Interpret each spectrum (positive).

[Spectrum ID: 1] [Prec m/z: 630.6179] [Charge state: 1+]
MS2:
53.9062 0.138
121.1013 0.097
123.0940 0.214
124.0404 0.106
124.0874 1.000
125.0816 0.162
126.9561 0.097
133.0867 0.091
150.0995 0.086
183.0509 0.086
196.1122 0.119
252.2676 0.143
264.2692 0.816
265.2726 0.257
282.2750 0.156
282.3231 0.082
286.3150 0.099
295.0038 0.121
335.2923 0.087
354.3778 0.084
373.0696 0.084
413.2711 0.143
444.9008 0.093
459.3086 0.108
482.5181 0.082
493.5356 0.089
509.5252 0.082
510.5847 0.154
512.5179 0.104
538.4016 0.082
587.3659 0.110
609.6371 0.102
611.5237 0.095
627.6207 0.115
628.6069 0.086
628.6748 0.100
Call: [M+H-H2O]+ of Cer 18:1;O2/24:1, C42H81NO3 (rule-based lipid annotation). RT 12.6 min.
Fragment ions: 512.5179 = C36H66N+ | 509.5252 = C34H69O2+ | 493.5356 = C34H69O+ | 335.2923 = C22H39O2+ | 264.2692 = C18H34N+ | 252.2676 = C17H34N+ | 121.1013 = C9H13+

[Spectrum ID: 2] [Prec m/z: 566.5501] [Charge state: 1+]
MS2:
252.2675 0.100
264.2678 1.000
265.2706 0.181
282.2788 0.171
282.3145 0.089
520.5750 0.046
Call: Cer 18:1;O2/18:0, C36H71NO3, [M+H]+; ceramide by its class-specific fragments. Double-bond positions are not determined. RT 12.0 min.
Fragment ions: 282.3145 = C19H40N+ | 282.2788 = C18H36NO+ | 264.2678 = C18H34N+ | 252.2675 = C17H34N+

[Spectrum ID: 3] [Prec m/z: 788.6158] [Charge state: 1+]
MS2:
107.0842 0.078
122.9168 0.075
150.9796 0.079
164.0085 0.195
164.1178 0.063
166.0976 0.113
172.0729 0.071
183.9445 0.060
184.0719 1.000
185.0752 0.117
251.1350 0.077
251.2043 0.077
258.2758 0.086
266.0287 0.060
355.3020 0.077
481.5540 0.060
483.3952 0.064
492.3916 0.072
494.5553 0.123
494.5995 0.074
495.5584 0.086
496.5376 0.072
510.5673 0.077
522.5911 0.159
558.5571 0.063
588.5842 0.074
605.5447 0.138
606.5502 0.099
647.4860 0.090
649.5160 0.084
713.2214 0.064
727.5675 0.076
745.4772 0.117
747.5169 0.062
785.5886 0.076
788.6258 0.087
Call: [M+H]+ of PC 36:1, C44H86NO8P (rule-based lipid annotation). Sum composition; the individual chains are not resolved. RT 13.0 min.
Fragment ions: 727.5675 = C42H80O7P+ loss of C2H7NO | 649.5160 = C36H74O7P+ | 558.5571 = C38H72NO+ | 483.3952 = C29H56O3P+ | 172.0729 = C4H15NO4P+ | 166.0976 = C10H14O2+• | 150.9796 = C3H4O5P+

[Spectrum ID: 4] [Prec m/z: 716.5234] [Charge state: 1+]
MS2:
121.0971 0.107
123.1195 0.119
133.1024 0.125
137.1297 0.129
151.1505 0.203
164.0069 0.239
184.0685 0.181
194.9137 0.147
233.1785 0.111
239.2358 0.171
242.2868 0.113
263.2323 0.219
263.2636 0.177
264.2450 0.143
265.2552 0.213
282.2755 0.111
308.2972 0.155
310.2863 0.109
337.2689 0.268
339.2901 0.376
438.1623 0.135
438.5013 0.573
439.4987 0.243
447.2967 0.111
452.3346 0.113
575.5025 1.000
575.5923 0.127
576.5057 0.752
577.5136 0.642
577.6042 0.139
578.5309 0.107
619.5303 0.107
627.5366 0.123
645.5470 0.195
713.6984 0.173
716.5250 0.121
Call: Ion formula C39H75NO8P+; adduct and structure open. Estimated probability 0.91. RT 10.8 min.
Fragment ions: 716.5250 = C39H75NO8P+ precursor | 619.5303 = C39H71O5+ loss of H4NO3P | 575.5025 = C37H67O4+ | 452.3346 = C26H46NO5+ | 438.5013 = C30H64N+ | 339.2901 = C21H39O3+ | 239.2358 = C16H31O+ | 233.1785 = C15H23NO+•

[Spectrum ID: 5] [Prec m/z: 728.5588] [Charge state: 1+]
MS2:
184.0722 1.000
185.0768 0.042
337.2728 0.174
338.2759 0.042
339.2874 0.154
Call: Ion formula C41H79NO7P+; adduct and structure open. Estimated probability 1.00. RT 8.0 min.
Fragment ions: 339.2874 = C21H39O3+ | 337.2728 = C21H37O3+

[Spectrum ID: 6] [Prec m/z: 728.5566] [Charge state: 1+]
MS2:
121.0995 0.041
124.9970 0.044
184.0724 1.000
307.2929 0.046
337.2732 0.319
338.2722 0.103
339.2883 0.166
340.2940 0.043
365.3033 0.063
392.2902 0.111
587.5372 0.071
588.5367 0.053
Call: Ion formula C41H79NO7P+; adduct and structure open. Estimated probability 1.00. RT 8.7 min.
Fragment ions: 588.5367 = C38H70NO3+ | 587.5372 = C39H71O3+ | 392.2902 = C20H43NO4P+ | 365.3033 = C23H41O3+ | 339.2883 = C21H39O3+ | 337.2732 = C21H37O3+

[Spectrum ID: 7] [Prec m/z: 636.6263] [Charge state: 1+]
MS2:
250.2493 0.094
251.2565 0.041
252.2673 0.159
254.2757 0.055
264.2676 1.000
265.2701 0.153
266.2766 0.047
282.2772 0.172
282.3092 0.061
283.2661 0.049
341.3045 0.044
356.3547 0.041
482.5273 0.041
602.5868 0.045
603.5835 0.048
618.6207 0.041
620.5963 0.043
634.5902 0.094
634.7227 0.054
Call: Cer 18:1;O2/23:0, C41H81NO3, [M+H]+; ceramide by its class-specific fragments. RT 11.4 min.
Fragment ions: 620.5963 = C40H78NO3+ loss of CH4 | 618.6207 = C41H80NO2+ loss of H2O | 602.5868 = C40H76NO2+ loss of CH6O | 482.5273 = C32H68NO+ | 341.3045 = C21H41O3+ | 282.2772 = C18H36NO+ | 264.2676 = C18H34N+ | 252.2673 = C17H34N+

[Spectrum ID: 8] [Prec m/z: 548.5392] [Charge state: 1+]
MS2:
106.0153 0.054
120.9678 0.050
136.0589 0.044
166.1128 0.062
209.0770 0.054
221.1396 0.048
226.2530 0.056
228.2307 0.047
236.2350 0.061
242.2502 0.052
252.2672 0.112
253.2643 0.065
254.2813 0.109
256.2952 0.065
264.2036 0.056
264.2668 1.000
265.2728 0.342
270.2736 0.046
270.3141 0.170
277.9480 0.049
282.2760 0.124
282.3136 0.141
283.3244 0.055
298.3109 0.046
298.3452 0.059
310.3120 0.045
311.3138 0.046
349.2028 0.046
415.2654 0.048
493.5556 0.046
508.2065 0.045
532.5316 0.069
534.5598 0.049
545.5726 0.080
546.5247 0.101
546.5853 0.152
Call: Cer 18:1;O2/18:0, C36H71NO3, [M+H-H2O]+; ceramide by its class-specific fragments. RT 12.0 min.
Fragment ions: 310.3120 = C20H40NO+ | 298.3452 = C20H44N+ | 298.3109 = C19H40NO+ | 282.3136 = C19H40N+ | 270.3141 = C18H40N+ | 264.2668 = C18H34N+ | 252.2672 = C17H34N+ | 228.2307 = C14H30NO+ | 226.2530 = C15H32N+

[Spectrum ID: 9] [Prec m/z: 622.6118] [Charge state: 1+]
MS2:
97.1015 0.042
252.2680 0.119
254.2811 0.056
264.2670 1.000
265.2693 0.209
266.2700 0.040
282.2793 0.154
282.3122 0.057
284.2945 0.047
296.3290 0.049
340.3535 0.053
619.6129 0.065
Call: Fragments are those of a ceramide. Mass fits Cer 18:1;O2/22:0, C40H79NO3, as [M+H]+. RT 12.8 min.
Fragment ions: 296.3290 = C20H42N+ | 284.2945 = C18H38NO+ | 282.2793 = C18H36NO+ | 264.2670 = C18H34N+ | 252.2680 = C17H34N+ | 97.1015 = C7H13+

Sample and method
Organism listed for the study: Pseudomonas aeruginosa group
Acquired on: maXis
Material: sputum culture in artificial CF medium
Setting: pH 5
Data set: WinCF pH Experiments
